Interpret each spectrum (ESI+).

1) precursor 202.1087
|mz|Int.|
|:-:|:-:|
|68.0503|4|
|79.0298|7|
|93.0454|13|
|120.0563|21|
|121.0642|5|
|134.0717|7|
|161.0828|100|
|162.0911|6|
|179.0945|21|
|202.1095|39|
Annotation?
Main product ions: 161.0828 C8H9N4+, 120.0563 C6H6N3+, 93.0454 C5H5N2+. The ion is C10H12N5+. (p = 0.99). It comes off at 3.9 min.

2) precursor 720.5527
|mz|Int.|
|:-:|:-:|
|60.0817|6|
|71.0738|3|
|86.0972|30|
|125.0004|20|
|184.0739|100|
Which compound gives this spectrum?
Fragments: 184.0739 C5H15NO4P+, 125.0004 C2H6O4P+, 86.0972 C5H12N+, 60.0817 C3H10N+. phosphatidylcholine; PC 31:0; C39H78NO8P; [M+H]+. Sum composition; the individual chains are not resolved. It comes off at 3.9 min.

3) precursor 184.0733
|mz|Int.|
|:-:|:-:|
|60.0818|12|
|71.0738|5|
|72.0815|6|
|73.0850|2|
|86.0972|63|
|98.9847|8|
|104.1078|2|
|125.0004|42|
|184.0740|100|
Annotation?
The ion is C5H15NO4P+. May be an in-source fragment. (p = 1.00). It comes off at 4.0 min.

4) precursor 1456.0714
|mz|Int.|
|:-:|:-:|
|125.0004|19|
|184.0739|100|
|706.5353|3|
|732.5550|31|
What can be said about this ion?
Not annotated. It comes off at 4.0 min.

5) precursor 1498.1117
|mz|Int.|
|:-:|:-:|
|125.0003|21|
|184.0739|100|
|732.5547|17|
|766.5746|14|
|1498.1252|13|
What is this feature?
No annotation. It comes off at 4.0 min.

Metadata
Organism: Mus musculus
Mass spectrometer: Q Exactive Plus
Study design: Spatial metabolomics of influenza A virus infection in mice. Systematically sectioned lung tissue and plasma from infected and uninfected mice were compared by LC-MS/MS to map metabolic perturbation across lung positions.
This injection: health: healthy; method: C8 reverse phase, positive polarity, ddMS2, Q Exactive Plus; extract: methanol-water then dichloromethane-methanol; latitude and longitude as deposited: 35.19 N, 97.44 W; treatment: uninfected control; material: lung tissue
Data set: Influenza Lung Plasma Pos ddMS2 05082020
